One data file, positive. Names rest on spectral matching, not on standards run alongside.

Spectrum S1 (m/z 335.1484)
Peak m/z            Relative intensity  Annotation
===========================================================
167.070             100                 C9H11O3+
137.059             87                  C8H9O2+
163.075             15                  C10H11O2+
168.074             7
131.049             2
138.063             2
Which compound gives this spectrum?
Ion C18H23O6+, likely [M+H]+ of C18H22O6; structure open. Confidence 1.00. tR 9.1 min.
Ranked candidates for C18H22O6 [M+H]+: COc1cc(O)c(CC(O)Cc2ccc(O)c(OC)c2)c(OC)c1: 0.10; not listed: 0.90

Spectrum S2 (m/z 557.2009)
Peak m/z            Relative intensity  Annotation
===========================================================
331.117             100                 C18H19O6+
137.059             37                  C8H9O2+
181.049             25                  C9H9O4+
167.070             23                  C9H11O3+
180.078             17                  C10H12O3+•
165.055             16                  C9H9O3+
197.080             15                  C10H13O4+
153.018             11                  C7H5O4+
332.121             9
211.075             8                   C14H11O2+
149.059             5                   C9H9O2+
179.070             5                   C10H11O3+
299.092             5                   C17H15O5+
271.096             5                   C16H15O4+
207.064             5                   C11H11O4+
243.102             4
109.065             4
223.060             4
183.065             4
151.075             4
151.039             4
253.085             3
Which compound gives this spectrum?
Composition C29H33O11+; not identified further. Confidence 0.99. tR 9.1 min.

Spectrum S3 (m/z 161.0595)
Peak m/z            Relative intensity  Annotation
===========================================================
105.070             100                 C8H9+ (loss of C2O2)
133.065             98                  C9H9O+ (loss of CO)
118.032             57
75.026              37
92.053              33
161.059             25                  precursor
147.044             23                  C9H7O2+ (loss of CH2)
115.054             17                  C9H7+ (loss of CH2O2)
130.041             13                  C9H6O+•
117.070             9                   C9H9+ (loss of CO2)
136.042             8
106.073             5
74.042              4
119.085             4
143.060             4
84.959              4
133.101             4
87.044              4
114.091             3
79.054              3
103.054             3
150.850             3
Best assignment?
Composition C10H9O2+; not identified further. Confidence 1.00. tR 9.1 min.

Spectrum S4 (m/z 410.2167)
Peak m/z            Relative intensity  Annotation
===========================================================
177.091             100                 C11H13O2+
193.086             65                  C11H13O3+
167.070             17                  C9H11O3+
137.060             13                  C8H9O2+
283.096             10
195.102             9                   C11H15O3+
163.075             8                   C10H11O2+
178.094             6
161.059             4                   C10H9O2+
194.089             3
151.075             3
221.117             2
Annotation?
Ion C21H32NO7+, likely [M+NH4]+ of C21H28O7; structure open. Confidence 0.97. tR 9.2 min.

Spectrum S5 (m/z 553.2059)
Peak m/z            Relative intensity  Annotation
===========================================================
179.070             100                 C10H11O3+
137.059             48                  C8H9O2+
167.070             25                  C9H11O3+
147.044             25                  C9H7O2+
161.059             24                  C10H9O2+
203.070             23                  C12H11O3+
177.054             18                  C10H9O3+
131.049             15                  C9H7O+
153.055             10                  C8H9O3+
181.049             10                  C9H9O4+
223.059             9                   C11H11O5+
163.076             8                   C10H11O2+
271.095             7                   C16H15O4+
209.080             7                   C11H13O4+
151.075             7                   C9H11O2+
297.111             7                   C18H17O4+
221.080             7                   C12H13O4+
265.087             7                   C17H13O3+
149.059             6                   C9H9O2+
283.096             6                   C17H15O4+
309.110             6
457.238             6
Best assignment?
Composition C30H33O10+; not identified further. Confidence 0.98. tR 9.2 min.

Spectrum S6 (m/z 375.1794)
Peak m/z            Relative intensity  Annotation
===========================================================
179.070             100                 C10H11O3+
147.044             56                  C9H7O2+
161.059             37                  C10H9O2+
137.059             20                  C8H9O2+
167.070             12                  C9H11O3+
133.064             11                  C9H9O+
177.091             10                  C11H13O2+
119.049             8                   C8H7O+
193.085             7                   C11H13O3+
180.073             6
163.075             5                   C10H11O2+
55.018              4                   C3H3O+
105.070             4                   C8H9+
151.075             4
91.054              4
203.070             3
148.047             3
175.074             3
215.070             3
162.066             3
177.055             3
151.039             3
Best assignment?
Composition C21H27O6+; not identified further. Confidence 0.99. tR 9.2 min.

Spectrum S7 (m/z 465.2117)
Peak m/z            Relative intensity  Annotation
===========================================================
181.086             100                 C10H13O3+
189.091             91                  C12H13O2+
167.070             63                  C9H11O3+
285.112             32                  C17H17O4+
161.060             21                  C10H9O2+
207.101             19                  C12H15O3+
151.075             18                  C9H11O2+
360.155             18                  C20H24O6+•
155.070             16                  C8H11O3+
361.163             15                  C20H25O6+
317.139             15                  C18H21O5+
315.122             15                  C18H19O5+
153.054             14                  C8H9O3+
137.060             13                  C8H9O2+
163.076             12                  C10H11O2+
175.075             11                  C11H11O2+
253.086             11                  C16H13O3+
257.117             11                  C16H17O3+
225.091             9                   C15H13O2+
249.113             9                   C14H17O4+
177.091             9                   C11H13O2+
283.097             9
Best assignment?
Ion C24H33O9+, likely [M+H]+ of C24H32O9; structure open. Confidence 0.93. tR 9.2 min.

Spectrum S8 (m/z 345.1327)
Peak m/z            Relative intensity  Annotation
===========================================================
313.106             100                 C18H17O5+ (loss of CH4O)
295.096             33                  C18H15O4+ (loss of CH6O2)
191.070             26                  C11H11O3+
131.049             22                  C9H7O+
314.112             22
285.111             14                  C17H17O4+ (loss of C2H4O2)
137.060             14                  C8H9O2+
253.086             13                  C16H13O3+ (loss of C3H8O3)
75.026              12
225.091             11                  C15H13O2+
267.101             10                  C17H15O3+ (loss of C2H6O3)
286.219             7
345.130             6                   precursor
281.080             6                   C17H13O4+ (loss of C2H8O2)
235.075             5                   C16H11O2+
284.103             5
283.096             4                   C17H15O4+ (loss of C2H6O2)
298.082             4
270.088             4
207.080             4
304.229             4
167.070             4
Best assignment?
Composition C19H21O6+; not identified further. Confidence 0.99. tR 9.2 min.

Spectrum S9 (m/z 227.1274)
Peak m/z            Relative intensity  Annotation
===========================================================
167.070             100                 C9H11O3+ (loss of C3H8O)
177.054             40
181.086             29                  C10H13O3+ (loss of C2H6O)
181.050             24
163.112             22                  C11H15O+ (loss of CH2O2 + H2O)
140.047             20                  C7H8O3+•
121.101             19                  C9H13+
149.060             19                  C9H9O2+ (loss of C3H10O2)
155.070             19                  C8H11O3+ (loss of C4H8O)
95.049              17                  C6H7O+
209.081             17
121.065             16                  C8H9O+
186.221             15
209.117             13                  C12H17O3+ (loss of H2O)
93.070              10                  C7H9+
67.054              9                   C5H7+
97.065              9                   C6H9O+
181.123             9                   C11H17O2+ (loss of CH2O2)
107.085             8                   C8H11+
159.044             8
131.049             8                   C9H7O+ (loss of C3H12O3)
123.044             6                   C7H7O2+
Best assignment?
Ion C12H19O4+, likely [M+H]+ of C12H18O4; structure open. Confidence 0.97. tR 9.2 min.

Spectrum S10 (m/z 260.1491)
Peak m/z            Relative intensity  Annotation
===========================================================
119.086             100                 C9H11+
179.106             90                  C11H15O2+ (loss of CH7NO3)
124.039             68
161.096             64                  C11H13O+ (loss of CH9NO4)
96.044              57
133.101             56                  C10H13+
165.091             38                  C10H13O2+ (loss of C2H9NO3)
109.101             34                  C8H13+
137.096             32                  C9H13O+
189.091             32                  C12H13O2+ (loss of H9NO3)
207.102             29                  C12H15O3+ (loss of 2 H2O + NH3)
151.075             28                  C9H11O2+
197.117             28                  C11H17O3+ (loss of CH5NO2)
163.112             25                  C11H15O+ (loss of CH7NO4)
225.112             15                  C12H17O4+ (loss of H2O + NH3)
105.070             12                  C8H9+
173.048             9
95.086              9                   C7H11+
111.044             8                   C6H7O2+
81.069              8                   C6H9+
91.054              8                   C7H7+
85.065              8                   C5H9O+
Best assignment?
Composition C12H22NO5+; not identified further. Confidence 0.99. tR 9.2 min.

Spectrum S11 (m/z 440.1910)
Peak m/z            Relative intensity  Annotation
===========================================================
313.106             100                 C18H17O5+
167.070             43                  C9H11O3+
191.070             11                  C11H11O3+
295.097             11                  C18H15O4+
314.112             10
345.133             10                  C19H21O6+ (loss of C2H9NO3)
193.086             9                   C11H13O3+
250.115             9
131.049             8                   C9H7O+
163.075             7                   C10H11O2+
137.060             4
249.112             3
313.143             3
181.086             3
181.049             3
285.112             3
161.059             3
225.091             3
153.018             2
149.060             2
283.095             2
209.081             2
What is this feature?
Ion C21H30NO9+, likely [M+NH4]+ of C21H26O9; structure open. Confidence 0.97. tR 9.2 min.

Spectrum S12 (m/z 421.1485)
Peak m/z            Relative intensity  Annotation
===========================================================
249.112             100                 C14H17O4+
167.070             58                  C9H11O3+
151.039             51                  C8H7O3+
183.065             47                  C9H11O4+
153.054             36                  C8H9O3+
181.050             28                  C9H9O4+
219.102             28                  C13H15O3+
137.059             23                  C8H9O2+
250.115             20
178.062             20                  C10H10O3+•
225.076             20                  C11H13O5+
169.049             17                  C8H9O4+
177.055             17                  C10H9O3+
187.076             16                  C12H11O2+
175.075             16                  C11H11O2+
123.044             16                  C7H7O2+
193.086             14                  C11H13O3+
75.026              14
231.101             13                  C14H15O3+
179.070             13                  C10H11O3+
159.080             13                  C11H11O+
149.045             7                   C5H9O5+
Best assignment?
Ion C21H25O9+, likely [M+H]+ of C21H24O9; structure open. Confidence 0.91. tR 9.2 min.

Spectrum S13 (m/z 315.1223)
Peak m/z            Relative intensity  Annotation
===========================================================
283.096             100                 C17H15O4+ (loss of CH4O)
153.018             55                  C7H5O4+
161.060             25                  C10H9O2+
223.075             23                  C15H11O2+ (loss of C3H8O3)
255.101             17                  C16H15O3+ (loss of C2H4O2)
284.102             14
149.060             12                  C9H9O2+
91.054              12                  C7H7+
251.070             12                  C16H11O3+ (loss of C2H8O2)
195.080             10                  C14H11O+
315.120             10                  precursor
92.057              8
265.085             7                   C17H13O3+ (loss of CH6O2)
127.039             5                   C6H7O3+
133.065             4                   C9H9O+
268.073             4
131.049             4                   C9H7O+
222.068             4
191.071             4
300.100             3
237.092             3
149.023             2
Annotation?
Ion C18H19O5+, likely [M+H]+ of C18H18O5; structure open. Confidence 0.72. tR 9.3 min.

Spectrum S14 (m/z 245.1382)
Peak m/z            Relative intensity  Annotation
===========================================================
163.112             100                 C11H15O+ (loss of CH6O4)
169.086             67                  C9H13O3+ (loss of C3H8O2)
107.085             51                  C8H11+
191.106             38                  C12H15O2+ (loss of 3 H2O)
167.106             37                  C10H15O2+ (loss of C2H6O3)
145.101             35                  C11H13+
121.101             30                  C9H13+
105.070             23                  C8H9+
181.122             20                  C11H17O2+ (loss of CH2O2 + H2O)
93.070              19                  C7H9+
97.065              17                  C6H9O+
81.070              17                  C6H9+
85.065              16                  C5H9O+
209.118             16                  C12H17O3+ (loss of 2 H2O)
149.096             14                  C10H13O+ (loss of C2H8O4)
165.091             13                  C10H13O2+ (loss of C2H8O3)
135.117             13                  C10H15+
67.054              12                  C5H7+
119.086             6                   C9H11+
121.065             6                   C8H9O+
151.075             6                   C9H11O2+ (loss of C3H10O3)
95.085              6                   C7H11+
Identity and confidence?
Ion C12H21O5+, likely [M+H]+ of C12H20O5; structure open. Confidence 0.92. tR 9.3 min.

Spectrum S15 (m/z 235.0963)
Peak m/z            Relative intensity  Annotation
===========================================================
203.070             100                 C12H11O3+ (loss of CH4O)
147.080             36                  C10H11O+ (loss of C3H4O3)
235.096             33                  precursor
161.060             31                  C10H9O2+ (loss of C3H6O2)
175.075             28                  C11H11O2+ (loss of C2H4O2)
157.065             26                  C11H9O+ (loss of C2H6O3)
133.065             21                  C9H9O+
220.073             14                  C12H12O4+•
217.107             11
204.073             10
177.054             8                   C10H9O3+ (loss of C3H6O)
119.086             7                   C9H11+
129.070             7                   C10H9+
107.049             6                   C7H7O+
173.081             6
193.049             5                   C10H9O4+ (loss of C3H6)
193.086             5                   C11H13O3+ (loss of C2H2O)
89.059              5                   C4H9O2+
91.054              4                   C7H7+
145.065             4                   C10H9O+ (loss of C3H6O3)
105.070             4
155.070             3
Which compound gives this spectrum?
Ion C13H15O4+, likely [M+H]+ of C13H14O4; structure open. Confidence 0.90. tR 9.3 min.

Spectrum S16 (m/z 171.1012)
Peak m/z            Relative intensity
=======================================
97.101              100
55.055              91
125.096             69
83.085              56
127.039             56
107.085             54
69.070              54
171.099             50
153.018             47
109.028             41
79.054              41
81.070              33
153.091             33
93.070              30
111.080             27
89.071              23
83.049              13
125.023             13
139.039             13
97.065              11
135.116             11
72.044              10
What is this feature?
Unknown. tR 9.4 min.

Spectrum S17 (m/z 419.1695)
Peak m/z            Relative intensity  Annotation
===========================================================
219.101             100                 C13H15O3+
231.101             87                  C14H15O3+
183.065             51                  C9H11O4+
218.093             49                  C13H14O3+•
217.086             48                  C13H13O3+
187.075             27                  C12H11O2+
167.070             26                  C9H11O3+
159.080             14                  C11H11O+
123.044             12                  C7H7O2+
216.078             12                  C13H12O3+•
168.073             12
277.086             11
151.039             10                  C8H7O3+
181.050             10                  C9H9O4+
199.075             10                  C13H11O2+
232.106             9
337.106             9                   C20H17O5+ (loss of C2H10O3)
401.158             8                   C22H25O7+ (loss of H2O)
249.113             7                   C14H17O4+
145.065             7                   C10H9O+
173.060             7                   C11H9O2+
305.082             7                   C19H13O4+
Annotation?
Ion C22H27O8+, likely [M+H]+ of C22H26O8; structure open. Confidence 0.93. tR 9.4 min.
Ranked candidates for C22H26O8 [M+H]+: syringaresinol, COc1cc(C2OCC3C(c4cc(OC)c(O)c(OC)c4)OCC23)cc(OC)c1O: 0.30; COc1cc2c(c(OC)c1O)C1c3c(cc(OC)c(O)c3OC)OCC(C2)C1CO: 0.08; COc1cc2c(c(OC)c1O)OCC1Cc3cc(OC)c(O)c(OC)c3C2C1CO: 0.04; not listed: 0.58

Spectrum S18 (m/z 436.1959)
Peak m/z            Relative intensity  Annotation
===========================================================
219.101             100                 C13H15O3+
231.101             67                  C14H15O3+
183.065             42                  C9H11O4+
217.086             36                  C13H13O3+
218.093             33                  C13H14O3+•
401.159             32                  C22H25O7+ (loss of H2O + NH3)
181.049             22                  C9H9O4+
167.070             22                  C9H11O3+
187.075             17                  C12H11O2+
337.106             15                  C20H17O5+ (loss of C2H13NO3)
369.132             11                  C21H21O6+ (loss of CH9NO2)
233.080             10                  C13H13O4+
159.080             9                   C11H11O+
305.081             8                   C19H13O4+
199.075             7                   C13H11O2+
277.086             7
309.111             6                   C19H17O4+
220.105             6
123.044             6                   C7H7O2+
151.039             6                   C8H7O3+
307.096             6                   C19H15O4+
216.078             5
What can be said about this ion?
Ion C22H30NO8+, likely [M+NH4]+ of C22H26O8; structure open. Confidence 1.00. tR 9.4 min.

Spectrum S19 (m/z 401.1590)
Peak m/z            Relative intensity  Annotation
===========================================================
231.101             100                 C14H15O3+
219.101             67                  C13H15O3+
218.093             57                  C13H14O3+•
183.065             56                  C9H11O4+
217.086             46                  C13H13O3+
187.075             25                  C12H11O2+
123.044             18                  C7H7O2+
216.078             18                  C13H12O3+•
159.080             14                  C11H11O+
151.039             12                  C8H7O3+
232.106             11
95.049              11                  C6H7O+
277.086             11
199.075             9                   C13H11O2+
167.070             9                   C9H11O3+
203.070             9                   C12H11O3+
337.106             9                   C20H17O5+ (loss of C2H8O2)
171.080             8                   C12H11O+
305.080             8                   C19H13O4+ (loss of C3H12O3)
145.065             7                   C10H9O+
309.112             7                   C19H17O4+ (loss of C3H8O3)
155.070             7                   C8H11O3+
What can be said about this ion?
Composition C22H25O7+; not identified further. Confidence 1.00. tR 9.4 min.

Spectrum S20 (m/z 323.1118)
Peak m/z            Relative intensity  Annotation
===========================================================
277.106             100                 C15H17O5+ (loss of CH2O2)
227.070             95                  C14H11O3+ (loss of C2H8O4)
259.096             87                  C15H15O4+ (loss of CH2O2 + H2O)
191.070             85                  C11H11O3+
219.066             53                  C12H11O4+
187.039             48                  C11H7O3+
161.059             43                  C10H9O2+
199.075             34                  C13H11O2+
245.081             34                  C14H13O4+ (loss of C2H6O3)
95.013              33                  C5H3O2+
273.075             31                  C15H13O5+ (loss of CH6O2)
263.092             27                  C14H15O5+ (loss of C2H4O2)
85.028              27                  C4H5O2+
305.103             26
231.102             26                  C14H15O3+ (loss of C2H4O4)
131.049             23                  C9H7O+
189.055             21                  C11H9O3+
217.086             21                  C13H13O3+
193.086             19                  C11H13O3+
171.080             9                   C12H11O+
203.070             9                   C12H11O3+
278.110             8
Identity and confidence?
Composition C16H19O7+; not identified further. Confidence 0.99. tR 9.4 min.

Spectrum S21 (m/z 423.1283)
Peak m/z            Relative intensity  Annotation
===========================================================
208.073             100                 C11H12O4+•
181.049             68                  C9H9O4+
197.044             29                  C9H9O5+
180.078             27                  C10H12O3+•
165.055             21                  C9H9O3+
207.065             20                  C11H11O4+
137.060             18                  C8H9O2+
226.083             16                  C11H14O5+•
167.070             16                  C9H11O3+
153.054             13                  C8H9O3+
193.050             11                  C10H9O4+
155.070             9                   C8H11O3+
209.077             7
225.075             6                   C11H13O5+
183.065             6                   C9H11O4+
179.070             5                   C10H11O3+
151.039             5                   C8H7O3+
197.081             5                   C10H13O4+
133.065             5                   C9H9O+
182.054             5
177.055             5                   C10H9O3+
166.061             4
What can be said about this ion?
Ion C20H23O10+, likely [M+H]+ of C20H22O10; structure open. Confidence 0.98. tR 9.4 min.
Ranked candidates for C20H22O10 [M+H]+: COc1cc(C(=O)C(CO)Oc2c(OC)cc(C(=O)O)cc2OC)cc(OC)c1O: 0.47; not listed: 0.53

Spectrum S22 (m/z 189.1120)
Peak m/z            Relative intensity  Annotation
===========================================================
125.096             100                 C8H13O+ (loss of CH2O2 + H2O)
97.101              94                  C7H13+ (loss of C2H4O4)
149.023             46
107.085             29                  C8H11+ (loss of CH6O4)
55.055              27                  C4H7+
171.102             27                  C9H15O3+ (loss of H2O)
83.085              21                  C6H11+
79.054              15                  C6H7+
135.080             11                  C9H11O+ (loss of 3 H2O)
67.054              11                  C5H7+
69.070              10                  C5H9+
81.070              10                  C6H9+
126.100             7
69.033              7                   C4H5O+
147.044             7
189.111             5                   precursor
153.091             5                   C9H13O2+ (loss of 2 H2O)
93.070              5                   C7H9+ (loss of C2H8O4)
98.104              4
83.049              4                   C5H7O+
111.080             4                   C7H11O+ (loss of C2H6O3)
173.084             4
Best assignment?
[M+H]+ of Azelaic acid (C9H16O4); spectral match. O=C(O)CCCCCCCC(=O)O In shorthand, FA 9:1;O2. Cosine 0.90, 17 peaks. tR 9.4 min.

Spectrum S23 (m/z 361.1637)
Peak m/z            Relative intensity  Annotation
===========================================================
181.086             100                 C10H13O3+
189.091             74                  C12H13O2+
167.070             67                  C9H11O3+
161.060             24                  C10H9O2+
285.111             24                  C17H17O4+ (loss of C3H8O2)
257.117             22                  C16H17O3+
163.075             21                  C10H11O2+
151.075             21                  C9H11O2+
225.091             21                  C15H13O2+
121.065             20                  C8H9O+
157.065             20                  C11H9O+
253.086             17
137.060             15                  C8H9O2+
315.122             15                  C18H19O5+ (loss of C2H6O)
107.049             15                  C7H7O+
129.070             14                  C10H9+
153.054             14                  C8H9O3+
283.096             13                  C17H15O4+ (loss of C3H10O2)
165.091             11                  C10H13O2+
283.133             9                   C18H19O3+ (loss of C2H6O3)
93.070              9                   C7H9+
177.091             9                   C11H13O2+
What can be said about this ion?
Composition C20H25O6+; not identified further. Confidence 1.00. tR 9.4 min.

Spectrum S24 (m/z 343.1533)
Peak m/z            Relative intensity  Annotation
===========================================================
189.091             100                 C12H13O2+
181.085             76                  C10H13O3+
167.071             43                  C9H11O3+
162.067             41                  C10H10O2+•
311.091             32
137.060             21                  C8H9O2+
163.075             20                  C10H11O2+
181.049             20                  C9H9O4+
75.026              19
105.033             17                  C7H5O+
107.049             15                  C7H7O+
283.097             10                  C17H15O4+ (loss of C3H8O)
129.069             8                   C10H9+
174.067             8
161.060             8                   C10H9O2+
149.059             8                   C9H9O2+
157.064             8                   C11H9O+
175.076             7                   C11H11O2+
151.075             6                   C9H11O2+
131.050             6                   C9H7O+
153.054             6                   C8H9O3+
283.131             6
Identity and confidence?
Composition C20H23O5+; not identified further. Confidence 1.00. tR 9.4 min.

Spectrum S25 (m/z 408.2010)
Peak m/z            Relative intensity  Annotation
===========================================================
181.086             100                 C10H13O3+
189.091             84                  C12H13O2+
167.070             42                  C9H11O3+
285.112             38
317.138             25                  C18H21O5+ (loss of C3H9NO2)
315.122             18                  C18H19O5+ (loss of C3H11NO2)
207.102             15                  C12H15O3+
163.075             14                  C10H11O2+
161.060             14                  C10H9O2+
257.117             13                  C16H17O3+
343.154             13                  C20H23O5+ (loss of CH7NO2)
151.075             12                  C9H11O2+
153.018             10                  C7H5O4+
137.060             10                  C8H9O2+
153.055             9                   C8H9O3+
361.164             9                   C20H25O6+ (loss of CH5NO)
219.101             9                   C13H15O3+
311.127             8                   C19H19O4+ (loss of C2H11NO3)
253.085             8
190.094             8
225.091             7
175.075             7                   C11H11O2+
Which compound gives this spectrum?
Ion C21H30NO7+, likely [M+NH4]+ of C21H26O7; structure open. Confidence 0.96. tR 9.4 min.

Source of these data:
Organisms in the study include: Aspergillaceae sp., Meruliaceae sp.
Mass spectrometer: Q Exactive Plus
Study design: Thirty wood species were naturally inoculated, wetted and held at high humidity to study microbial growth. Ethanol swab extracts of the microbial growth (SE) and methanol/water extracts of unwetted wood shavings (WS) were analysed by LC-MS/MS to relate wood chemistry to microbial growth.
Extract: 50/50 methanol/water
Material: unwetted wood shavings
Project: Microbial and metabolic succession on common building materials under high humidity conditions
